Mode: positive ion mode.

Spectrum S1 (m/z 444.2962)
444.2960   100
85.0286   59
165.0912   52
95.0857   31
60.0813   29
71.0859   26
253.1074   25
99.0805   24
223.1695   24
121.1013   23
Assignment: Best ion formula, uncertain: C23H42NO7+. Elutes at 199 s.
Fragment ions: 60.0813 = C3H10N+; 71.0859 = C5H11+; 85.0286 = C4H5O2+; 95.0857 = C7H11+; 99.0805 = C6H11O+; 121.1013 = C9H13+; 165.0912 = C10H13O2+; 223.1695 = C14H23O2+; 444.2960 = C23H42NO7+ (precursor)

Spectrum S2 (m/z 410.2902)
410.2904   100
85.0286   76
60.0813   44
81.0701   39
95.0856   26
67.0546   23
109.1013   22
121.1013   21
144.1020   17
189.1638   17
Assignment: Level 3: CAR 16:3;O | C23H39NO5 | [M+H]+. Elutes at 266 s.
Fragment ions: 60.0813 = C3H10N+; 67.0546 = C5H7+; 81.0701 = C6H9+; 85.0286 = C4H5O2+; 95.0856 = C7H11+; 109.1013 = C8H13+; 121.1013 = C9H13+; 144.1020 = C7H14NO2+; 189.1638 = C14H21+; 410.2904 = C23H40NO5+ (precursor)

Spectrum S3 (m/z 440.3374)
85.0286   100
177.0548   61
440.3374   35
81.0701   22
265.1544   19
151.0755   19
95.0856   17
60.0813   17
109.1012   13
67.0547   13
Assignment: [M+H]+ of CAR 18:2;O, C25H45NO5 (rule-based lipid annotation). Elutes at 254 s.
Fragment ions: 60.0813 = C3H10N+; 67.0547 = C5H7+; 81.0701 = C6H9+; 85.0286 = C4H5O2+; 95.0856 = C7H11+; 109.1012 = C8H13+; 151.0755 = C9H11O2+; 177.0548 = C10H9O3+; 440.3374 = C25H46NO5+ (precursor)

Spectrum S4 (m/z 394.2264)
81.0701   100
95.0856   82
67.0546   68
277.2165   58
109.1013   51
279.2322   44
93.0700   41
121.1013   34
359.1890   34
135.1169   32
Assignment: C18H36NO6S+; most likely C18H32O6S as [M+NH4]+. No structure assigned. Class: Fatty Acyls. Elutes at 226 s.
Fragment ions: 67.0546 = C5H7+; 81.0701 = C6H9+; 93.0700 = C7H9+; 95.0856 = C7H11+; 109.1013 = C8H13+; 121.1013 = C9H13+; 135.1169 = C10H15+; 359.1890 = C18H31O5S+

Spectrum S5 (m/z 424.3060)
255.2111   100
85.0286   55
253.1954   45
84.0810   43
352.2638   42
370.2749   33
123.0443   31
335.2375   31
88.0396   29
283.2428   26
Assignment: Level 3: CAR 17:3;O | C24H41NO5 | [M+H]+. Elutes at 204 s.
Fragment ions: 84.0810 = C5H10N+; 85.0286 = C4H5O2+; 88.0396 = C3H6NO2+; 123.0443 = C7H7O2+; 283.2428 = C21H31+; 335.2375 = C24H31O+; 352.2638 = C24H34NO+; 370.2749 = C24H36NO2+

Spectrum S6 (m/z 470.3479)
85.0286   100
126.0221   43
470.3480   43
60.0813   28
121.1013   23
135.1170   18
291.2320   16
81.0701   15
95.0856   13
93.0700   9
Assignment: Level 3: CAR 19:2;O2 | C26H47NO6 | [M+H]+. Elutes at 267 s.
Fragment ions: 60.0813 = C3H10N+; 81.0701 = C6H9+; 85.0286 = C4H5O2+; 93.0700 = C7H9+; 95.0856 = C7H11+; 121.1013 = C9H13+; 135.1170 = C10H15+; 291.2320 = C19H31O2+; 470.3480 = C26H48NO6+ (precursor)

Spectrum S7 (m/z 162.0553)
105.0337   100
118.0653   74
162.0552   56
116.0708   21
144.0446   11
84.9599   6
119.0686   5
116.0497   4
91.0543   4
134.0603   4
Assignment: Ion formula C9H8NO2+; adduct and structure open. Elutes at 143 s.
Fragment ions: 91.0543 = C7H7+; 105.0337 = C7H5O+; 116.0497 = C8H6N+; 118.0653 = C8H8N+; 144.0446 = C9H6NO+; 162.0552 = C9H8NO2+ (precursor)

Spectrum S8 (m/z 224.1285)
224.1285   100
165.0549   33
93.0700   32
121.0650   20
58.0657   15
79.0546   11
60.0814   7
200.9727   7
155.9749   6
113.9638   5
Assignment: Ion formula C12H18NO3+; adduct and structure open. Elutes at 119 s.
Fragment ions: 58.0657 = C3H8N+; 60.0814 = C3H10N+; 79.0546 = C6H7+; 93.0700 = C7H9+; 121.0650 = C8H9O+; 165.0549 = C9H9O3+; 224.1285 = C12H18NO3+ (precursor)

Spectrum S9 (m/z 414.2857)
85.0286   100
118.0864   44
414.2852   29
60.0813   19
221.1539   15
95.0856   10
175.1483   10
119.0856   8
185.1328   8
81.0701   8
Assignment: Fragments are those of a acylcarnitine. Mass fits CAR 15:2;O2, C22H39NO6, as [M+H]+. Elutes at 239 s.
Fragment ions: 60.0813 = C3H10N+; 81.0701 = C6H9+; 85.0286 = C4H5O2+; 95.0856 = C7H11+; 118.0864 = C5H12NO2+; 119.0856 = C9H11+; 175.1483 = C13H19+; 185.1328 = C14H17+; 221.1539 = C14H21O2+; 414.2852 = C22H40NO6+ (precursor)

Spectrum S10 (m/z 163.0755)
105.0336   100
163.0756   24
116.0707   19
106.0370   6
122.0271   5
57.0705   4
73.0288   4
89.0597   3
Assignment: Ion formula C10H11O2+; adduct and structure open. Possibly formed in the source. Elutes at 232 s.
Fragment ions: 105.0336 = C7H5O+; 163.0756 = C10H11O2+ (precursor)

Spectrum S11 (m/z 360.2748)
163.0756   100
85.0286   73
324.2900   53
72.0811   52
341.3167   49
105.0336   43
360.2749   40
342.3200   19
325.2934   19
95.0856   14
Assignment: Lipid: CAR 12:0;O (C19H37NO5, [M+H]+). The places of the oxygens and of any double bond are not determined. Elutes at 233 s.
Fragment ions: 72.0811 = C4H10N+; 85.0286 = C4H5O2+; 95.0856 = C7H11+; 105.0336 = C7H5O+; 163.0756 = C10H11O2+; 360.2749 = C19H38NO5+ (precursor)

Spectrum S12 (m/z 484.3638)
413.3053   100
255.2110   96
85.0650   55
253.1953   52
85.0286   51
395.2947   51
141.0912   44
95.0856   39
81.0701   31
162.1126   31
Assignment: Ion formula C27H50NO6+; adduct and structure open. Elutes at 242 s.
Fragment ions: 81.0701 = C6H9+; 85.0286 = C4H5O2+; 85.0650 = C5H9O+; 95.0856 = C7H11+; 141.0912 = C8H13O2+; 162.1126 = C7H16NO3+; 253.1953 = C19H25+; 255.2110 = C19H27+; 395.2947 = C27H39O2+; 413.3053 = C27H41O3+

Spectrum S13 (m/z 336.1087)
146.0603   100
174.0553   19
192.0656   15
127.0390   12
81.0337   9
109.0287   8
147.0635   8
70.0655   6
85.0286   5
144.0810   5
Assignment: Ion formula C16H18NO7+; adduct and structure open. Elutes at 109 s.
Fragment ions: 70.0655 = C4H8N+; 81.0337 = C5H5O+; 85.0286 = C4H5O2+; 109.0287 = C6H5O2+; 127.0390 = C6H7O3+; 144.0810 = C10H10N+; 146.0603 = C9H8NO+; 174.0553 = C10H8NO2+; 192.0656 = C10H10NO3+
Possible structures for C16H19NO8 [M+H-H2O]+ (probability): 2-oxindole-3-acetyl-glucose, O=C(CC1C(=O)Nc2ccccc21)OC1OC(CO)C(O)C(O)C1O: 0.08; O=C(CC1C(=O)Nc2ccccc21)OCC1OC(O)C(O)C(O)C1O (in silico): 0.05; something else: 0.87

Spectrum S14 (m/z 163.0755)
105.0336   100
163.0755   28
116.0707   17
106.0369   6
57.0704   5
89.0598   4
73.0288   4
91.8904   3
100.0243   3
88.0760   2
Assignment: Ion formula C10H11O2+; adduct and structure open. Elutes at 273 s.
Fragment ions: 105.0336 = C7H5O+; 163.0755 = C10H11O2+ (precursor)
Possible structures for C10H10O2 [M+H]+ (probability): Benzoylacetone, CC(=O)CC(=O)c1ccccc1: 0.48; Allyl benzoate, C=CCOC(=O)c1ccccc1: 0.10; something else: 0.42

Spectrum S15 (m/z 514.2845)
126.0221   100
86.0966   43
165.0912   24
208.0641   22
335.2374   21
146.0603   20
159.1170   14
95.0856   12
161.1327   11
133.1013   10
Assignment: C26H44NO7S+; most likely C26H43NO7S as [M+H]+. No structure assigned. Class: Steroids and steroid derivatives. Elutes at 176 s.
Fragment ions: 86.0966 = C5H12N+; 95.0856 = C7H11+; 126.0221 = C2H8NO3S+; 133.1013 = C10H13+; 146.0603 = C9H8NO+; 159.1170 = C12H15+; 161.1327 = C12H17+; 165.0912 = C10H13O2+; 208.0641 = C7H14NO4S+; 335.2374 = C24H31O+
Possible structures for C26H43NO7S [M+H]+ (probability): 7-oxo-taurodeoxycholate, CC(CCC(=O)NCCS(=O)(=O)O)C1CCC2C3C(=O)CC4CC(O)CCC4(C)C3CC(O)C12C: 0.11; CC(CCC(=O)NCCS(=O)(=O)O)C1CCC2C3C(=O)C(O)C4CC(O)CCC4(C)C3CCC12C (in silico): 0.06; something else: 0.83

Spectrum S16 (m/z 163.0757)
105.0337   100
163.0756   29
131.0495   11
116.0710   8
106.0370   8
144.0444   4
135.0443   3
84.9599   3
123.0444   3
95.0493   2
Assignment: Ion formula C10H11O2+; adduct and structure open. Elutes at 118 s.
Fragment ions: 105.0337 = C7H5O+; 131.0495 = C9H7O+; 163.0756 = C10H11O2+ (precursor)
Possible structures for C10H10O2 [M+H]+ (probability): Benzoylacetone, CC(=O)CC(=O)c1ccccc1: 0.48; Allyl benzoate, C=CCOC(=O)c1ccccc1: 0.10; something else: 0.42

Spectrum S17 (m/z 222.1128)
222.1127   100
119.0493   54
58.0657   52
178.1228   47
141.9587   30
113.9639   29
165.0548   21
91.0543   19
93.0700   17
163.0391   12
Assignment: Ion formula C12H16NO3+; adduct and structure open. Elutes at 274 s.
Fragment ions: 58.0657 = C3H8N+; 91.0543 = C7H7+; 93.0700 = C7H9+; 119.0493 = C8H7O+; 163.0391 = C9H7O3+; 165.0548 = C9H9O3+; 178.1228 = C11H16NO+; 222.1127 = C12H16NO3+ (precursor)

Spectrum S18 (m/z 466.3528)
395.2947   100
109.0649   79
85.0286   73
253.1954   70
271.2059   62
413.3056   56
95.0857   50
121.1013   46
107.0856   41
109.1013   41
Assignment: [M+H]+ of CAR 20:3;O, C27H47NO5 (rule-based lipid annotation). Elutes at 255 s.
Fragment ions: 85.0286 = C4H5O2+; 95.0857 = C7H11+; 107.0856 = C8H11+; 109.0649 = C7H9O+; 109.1013 = C8H13+; 121.1013 = C9H13+; 253.1954 = C19H25+; 395.2947 = C27H39O2+; 413.3056 = C27H41O3+

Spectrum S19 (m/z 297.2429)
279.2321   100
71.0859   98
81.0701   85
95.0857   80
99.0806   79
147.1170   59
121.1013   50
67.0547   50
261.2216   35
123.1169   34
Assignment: Ion formula C18H33O3+; adduct and structure open. Elutes at 282 s.
Fragment ions: 67.0547 = C5H7+; 71.0859 = C5H11+; 81.0701 = C6H9+; 95.0857 = C7H11+; 99.0806 = C6H11O+; 121.1013 = C9H13+; 123.1169 = C9H15+; 147.1170 = C11H15+; 261.2216 = C18H29O+; 279.2321 = C18H31O2+

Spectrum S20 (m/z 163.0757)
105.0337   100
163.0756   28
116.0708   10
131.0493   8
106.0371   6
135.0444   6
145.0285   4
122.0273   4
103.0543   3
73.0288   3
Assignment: Ion formula C10H11O2+; adduct and structure open. Elutes at 128 s.
Fragment ions: 105.0337 = C7H5O+; 131.0493 = C9H7O+; 135.0444 = C8H7O2+; 163.0756 = C10H11O2+ (precursor)
Possible structures for C10H10O2 [M+H]+ (probability): Benzoylacetone, CC(=O)CC(=O)c1ccccc1: 0.29; Allyl benzoate, C=CCOC(=O)c1ccccc1: 0.10; something else: 0.61

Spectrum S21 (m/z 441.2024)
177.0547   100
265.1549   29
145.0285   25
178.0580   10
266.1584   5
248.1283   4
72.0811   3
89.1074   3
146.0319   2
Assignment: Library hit: Diferuloyl putrescine; C24H28N2O6; [M+H]+; COc1cc(C=CC(=O)NCCCCNC(=O)C=Cc2ccc(O)c(OC)c2)ccc1O. Elutes at 189 s.
Fragment ions: 145.0285 = C9H5O2+; 177.0547 = C10H9O3+ feruloyl acylium; 248.1283 = C14H18NO3+ from *CCCCNC(=O)C=Cc1ccc(O)c(OC)c1; 265.1549 = C14H21N2O3+ from *NCCCCNC(=O)C=Cc1ccc(O)c(OC)c1

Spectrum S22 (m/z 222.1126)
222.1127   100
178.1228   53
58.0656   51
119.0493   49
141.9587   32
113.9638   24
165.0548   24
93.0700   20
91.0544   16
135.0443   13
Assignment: Ion formula C12H16NO3+; adduct and structure open. Elutes at 263 s.
Fragment ions: 58.0656 = C3H8N+; 91.0544 = C7H7+; 93.0700 = C7H9+; 119.0493 = C8H7O+; 135.0443 = C8H7O2+; 165.0548 = C9H9O3+; 178.1228 = C11H16NO+; 222.1127 = C12H16NO3+ (precursor)

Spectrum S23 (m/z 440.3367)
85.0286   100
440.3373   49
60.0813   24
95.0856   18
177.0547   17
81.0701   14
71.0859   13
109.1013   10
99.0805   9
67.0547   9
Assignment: Fragments are those of a acylcarnitine. Mass fits CAR 18:2;O, C25H45NO5, as [M+H]+. Elutes at 270 s.
Fragment ions: 60.0813 = C3H10N+; 67.0547 = C5H7+; 71.0859 = C5H11+; 81.0701 = C6H9+; 85.0286 = C4H5O2+; 95.0856 = C7H11+; 99.0805 = C6H11O+; 109.1013 = C8H13+; 177.0547 = C10H9O3+; 440.3373 = C25H46NO5+ (precursor)

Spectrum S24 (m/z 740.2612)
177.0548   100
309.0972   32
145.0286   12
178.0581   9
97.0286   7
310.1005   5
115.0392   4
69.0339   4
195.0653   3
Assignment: C30H46NO20+; most likely C30H42O20 as [M+NH4]+. No structure assigned. Elutes at 145 s.
Fragment ions: 97.0286 = C5H5O2+; 145.0286 = C9H5O2+; 177.0548 = C10H9O3+; 309.0972 = C15H17O7+
Possible structures for C30H42O20 [M+NH4]+ (probability): COc1cc(C=CC(=O)OCC2OC(OC3C(O)COC(OC4COC(OC5COC(O)C(O)C5O)C(O)C4O)C3O)C(O)C2O)ccc1O: 0.09; COc1cc(C=CC(=O)OCC2OC(OC3C(O)COC(OC4COC(O)C(O)C4O)C3O)C(OC3OCC(O)C(O)C3O)C2O)ccc1O: 0.07; COc1cc(C=CC(=O)OCC2OC(OC3C(OC4OCC(O)C(O)C4O)COC(OC(CO)C(O)C(O)C=O)C3O)C(O)C2O)ccc1O: 0.04; something else: 0.80

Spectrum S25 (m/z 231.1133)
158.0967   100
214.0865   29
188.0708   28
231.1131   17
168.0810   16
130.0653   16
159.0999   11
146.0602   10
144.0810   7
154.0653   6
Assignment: Tetrahydroharman-3-carboxylic acid, C13H14N2O2, [M+H]+, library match (level 2). SMILES CC1NC(C(=O)O)Cc2c1[nH]c1ccccc21. Elutes at 120 s.
Fragment ions: 130.0653 = C9H8N+ indolylmethyl (quinolinium); 144.0810 = C10H10N+; 146.0602 = C9H8NO+; 154.0653 = C11H8N+; 158.0967 = C11H12N+; 168.0810 = C12H10N+; 188.0708 = C11H10NO2+; 214.0865 = C13H12NO2+; 231.1131 = C13H15N2O2+ (precursor)

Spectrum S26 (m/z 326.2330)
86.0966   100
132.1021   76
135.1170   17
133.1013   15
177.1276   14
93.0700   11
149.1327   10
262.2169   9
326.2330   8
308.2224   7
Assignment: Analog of 3-hydroxylauroyl leucine (CCCCCCCCCC(O)CC(=O)NC(CC(C)C)C(=O)O); mass difference -4.0313, -H4. So [M+H]+ of C18H31NO4. Most simply four fewer hydrogens (two more double bonds or rings), position undetermined. Treat the relationship as a lead only. Elutes at 211 s.
Fragment ions: 86.0966 = C5H12N+; 93.0700 = C7H9+; 132.1021 = C6H14NO2+; 177.1276 = C12H17O+; 262.2169 = C17H28NO+; 308.2224 = C18H30NO3+; 326.2330 = C18H32NO4+ (precursor)

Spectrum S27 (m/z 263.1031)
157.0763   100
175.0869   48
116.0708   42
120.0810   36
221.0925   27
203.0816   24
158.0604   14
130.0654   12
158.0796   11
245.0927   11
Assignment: C13H15N2O4+; most likely C13H14N2O4 as [M+H]+. No structure assigned. Elutes at 124 s.
Fragment ions: 116.0708 = C5H10NO2+; 120.0810 = C8H10N+; 130.0654 = C9H8N+; 157.0763 = C10H9N2+; 158.0604 = C10H8NO+; 175.0869 = C10H11N2O+; 203.0816 = C11H11N2O2+; 221.0925 = C11H13N2O3+; 245.0927 = C13H13N2O3+
Possible structures for C13H14N2O4 [M+H]+ (probability): CC(=O)N1C(C(=O)O)CC2(O)c3ccccc3NC12: 0.40; 2-acetamido-3-(2-oxo-1,3-dihydroindol-3-yl)propanoic acid, CC(=O)NC(CC1C(=O)Nc2ccccc21)C(=O)O: 0.16; something else: 0.44

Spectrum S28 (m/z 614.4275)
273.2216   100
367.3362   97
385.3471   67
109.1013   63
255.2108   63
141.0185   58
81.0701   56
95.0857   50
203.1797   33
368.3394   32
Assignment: C33H60NO9+; most likely C33H56O9 as [M+NH4]+. No structure assigned. Class: Steroids and steroid derivatives. Elutes at 273 s.
Fragment ions: 81.0701 = C6H9+; 95.0857 = C7H11+; 109.1013 = C8H13+; 141.0185 = C6H5O4+; 203.1797 = C15H23+; 255.2108 = C19H27+; 273.2216 = C19H29O+; 385.3471 = C27H45O+

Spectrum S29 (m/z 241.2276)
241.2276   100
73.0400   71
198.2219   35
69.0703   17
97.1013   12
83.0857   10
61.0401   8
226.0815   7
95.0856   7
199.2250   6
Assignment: C14H29N2O+; most likely C14H28N2O as [M+H]+. No structure assigned. Elutes at 255 s.
Fragment ions: 69.0703 = C5H9+; 73.0400 = C2H5N2O+; 83.0857 = C6H11+; 95.0856 = C7H11+; 97.1013 = C7H13+; 198.2219 = C13H28N+; 241.2276 = C14H29N2O+ (precursor)
Possible structures for C14H28N2O [M+H]+ (probability): 5,5-dipentyl-1,3-diazinan-2-one, CCCCCC1(CCCCC)CNC(=O)NC1: 0.08; 4-undecylimidazolidin-2-one, CCCCCCCCCCCC1CNC(=O)N1: 0.08; something else: 0.84

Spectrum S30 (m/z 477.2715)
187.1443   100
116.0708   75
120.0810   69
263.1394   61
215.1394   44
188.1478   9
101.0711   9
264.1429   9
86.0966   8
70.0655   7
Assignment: C24H37N4O6+; most likely C24H36N4O6 as [M+H]+. No structure assigned. Class: Polypeptides. Elutes at 165 s.
Fragment ions: 70.0655 = C4H8N+; 86.0966 = C5H12N+; 101.0711 = C4H9N2O+; 116.0708 = C5H10NO2+; 120.0810 = C8H10N+; 187.1443 = C9H19N2O2+; 215.1394 = C10H19N2O3+; 263.1394 = C14H19N2O3+
Possible structures for C24H36N4O6 [M+H]+ (probability): CCC(C)C(NC(=O)C(N)C(C)O)C(=O)NC(Cc1ccccc1)C(=O)N1CCCC1C(=O)O (in silico): 0.19; CC(C)CC(NC(=O)C(N)C(C)O)C(=O)NC(Cc1ccccc1)C(=O)N1CCCC1C(=O)O (in silico): 0.03; something else: 0.78

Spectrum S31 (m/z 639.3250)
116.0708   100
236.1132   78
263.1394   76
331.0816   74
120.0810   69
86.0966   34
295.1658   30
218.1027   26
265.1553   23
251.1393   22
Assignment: C30H47N4O11+; most likely C30H46N4O11 as [M+H]+. No structure assigned. Class: Carboxylic acids and derivatives. Elutes at 170 s.
Fragment ions: 86.0966 = C5H12N+; 116.0708 = C5H10NO2+; 120.0810 = C8H10N+; 218.1027 = C9H16NO5+; 236.1132 = C9H18NO6+; 251.1393 = C13H19N2O3+; 263.1394 = C14H19N2O3+; 265.1553 = C14H21N2O3+; 295.1658 = C15H23N2O4+; 331.0816 = C17H15O7+
Possible structures for C30H46N4O11 [M+H]+ (probability): CC(C)CC(NC(=O)C(NCC(=O)C(O)C(O)C(O)CO)C(C)O)C(=O)NC(Cc1ccccc1)C(=O)N1CCCC1C(=O)O (in silico): 0.07; CCC(C)C(NC(=O)C(NCC(=O)C(O)C(O)C(O)CO)C(C)O)C(=O)NC(Cc1ccccc1)C(=O)N1CCCC1C(=O)O (in silico): 0.07; something else: 0.86

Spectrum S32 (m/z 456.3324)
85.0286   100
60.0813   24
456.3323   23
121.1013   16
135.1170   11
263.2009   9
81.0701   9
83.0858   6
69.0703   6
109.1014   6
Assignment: [M+H]+ of CAR 18:2;O2, C25H45NO6 (rule-based lipid annotation). The places of the oxygens and of any double bond are not determined. Elutes at 272 s.
Fragment ions: 60.0813 = C3H10N+; 69.0703 = C5H9+; 81.0701 = C6H9+; 83.0858 = C6H11+; 85.0286 = C4H5O2+; 109.1014 = C8H13+; 121.1013 = C9H13+; 135.1170 = C10H15+; 263.2009 = C17H27O2+; 456.3323 = C25H46NO6+ (precursor)

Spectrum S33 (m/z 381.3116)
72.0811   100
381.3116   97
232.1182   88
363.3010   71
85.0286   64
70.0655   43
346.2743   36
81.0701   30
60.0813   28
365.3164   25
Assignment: Ion formula C22H41N2O3+; adduct and structure open. Elutes at 237 s.
Fragment ions: 60.0813 = C3H10N+; 70.0655 = C4H8N+; 72.0811 = C4H10N+; 81.0701 = C6H9+; 85.0286 = C4H5O2+; 346.2743 = C22H36NO2+; 363.3010 = C22H39N2O2+; 381.3116 = C22H41N2O3+ (precursor)

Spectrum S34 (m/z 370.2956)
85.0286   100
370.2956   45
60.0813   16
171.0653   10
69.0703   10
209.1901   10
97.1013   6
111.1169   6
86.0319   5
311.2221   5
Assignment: Lipid: CAR 14:1 (C21H39NO4, [M+H]+). Elutes at 269 s.
Fragment ions: 60.0813 = C3H10N+; 69.0703 = C5H9+; 85.0286 = C4H5O2+; 97.1013 = C7H13+; 111.1169 = C8H15+; 171.0653 = C8H11O4+; 209.1901 = C14H25O+; 311.2221 = C18H31O4+; 370.2956 = C21H40NO4+ (precursor)

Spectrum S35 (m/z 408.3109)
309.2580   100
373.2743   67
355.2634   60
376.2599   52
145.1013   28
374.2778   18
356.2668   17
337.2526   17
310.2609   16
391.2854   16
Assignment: [M+NH4]+ of C24H38O4. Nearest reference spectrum 12-Ketolithocholic acid, CC(CCC(=O)O)C1CCC2C3CCC4CC(O)CCC4(C)C3CC(=O)C12C; the fit is partial, so an isomer is as likely. Elutes at 272 s.
Fragment ions: 145.1013 = C11H13+; 309.2580 = C23H33+; 337.2526 = C24H33O+; 355.2634 = C24H35O2+; 373.2743 = C24H37O3+; 391.2854 = C24H39O4+

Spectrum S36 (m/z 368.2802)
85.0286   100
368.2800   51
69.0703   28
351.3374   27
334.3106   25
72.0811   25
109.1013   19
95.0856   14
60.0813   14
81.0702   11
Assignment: Fragments are those of a acylcarnitine. Mass fits CAR 14:2, C21H37NO4, as [M+H]+. The chain is known only by its carbons and double bonds. Elutes at 251 s.
Fragment ions: 60.0813 = C3H10N+; 69.0703 = C5H9+; 72.0811 = C4H10N+; 81.0702 = C6H9+; 85.0286 = C4H5O2+; 95.0856 = C7H11+; 109.1013 = C8H13+; 368.2800 = C21H38NO4+ (precursor)

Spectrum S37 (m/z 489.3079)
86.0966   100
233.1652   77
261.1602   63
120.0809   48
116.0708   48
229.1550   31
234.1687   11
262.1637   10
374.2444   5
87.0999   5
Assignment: C26H41N4O5+; most likely C26H40N4O5 as [M+H]+. No structure assigned. Class: Polypeptides. Elutes at 198 s.
Fragment ions: 86.0966 = C5H12N+; 116.0708 = C5H10NO2+; 120.0809 = C8H10N+; 229.1550 = C11H21N2O3+; 233.1652 = C14H21N2O+; 261.1602 = C15H21N2O2+; 374.2444 = C21H32N3O3+
Possible structures for C26H40N4O5 [M+H]+ (probability): CCC(C)C(N)C(=O)NC(Cc1ccccc1)C(=O)NC(C(=O)N1CCCC1C(=O)O)C(C)CC (in silico): 0.09; CCC(C)C(N)C(=O)NC(Cc1ccccc1)C(=O)NC(CC(C)C)C(=O)N1CCCC1C(=O)O (in silico): 0.03; CCC(C)C(NC(=O)C(Cc1ccccc1)NC(=O)C(N)CC(C)C)C(=O)N1CCCC1C(=O)O (in silico): 0.03; something else: 0.85

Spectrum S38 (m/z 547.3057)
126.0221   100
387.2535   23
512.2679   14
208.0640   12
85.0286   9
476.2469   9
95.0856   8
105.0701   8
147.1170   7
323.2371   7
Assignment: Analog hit: taurohyocholic acid | CC(CCC(=O)NCCS(=O)(=O)O)C1CCC2C3C(O)C(O)C4CC(O)CCC4(C)C3CCC12C | [M+NH4]+ | delta +13.9793 | +O -H2. Formula C26H43NO8S, [M+NH4]+. Treat the relationship as a lead only. Elutes at 199 s.
Fragment ions: 95.0856 = C7H11+; 105.0701 = C8H9+; 126.0221 = C2H8NO3S+; 147.1170 = C11H15+; 208.0640 = C7H14NO4S+

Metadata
Organism: Mus musculus
Instrument: Q Exactive
Preparation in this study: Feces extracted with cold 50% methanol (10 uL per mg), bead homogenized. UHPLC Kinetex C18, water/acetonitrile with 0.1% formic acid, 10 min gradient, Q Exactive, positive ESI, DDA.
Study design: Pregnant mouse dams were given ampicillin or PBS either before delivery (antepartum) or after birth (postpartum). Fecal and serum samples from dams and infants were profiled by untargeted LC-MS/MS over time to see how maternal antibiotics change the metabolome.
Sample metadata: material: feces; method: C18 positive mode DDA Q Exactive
Dataset: Maternal Infant Mouse Antibiotics
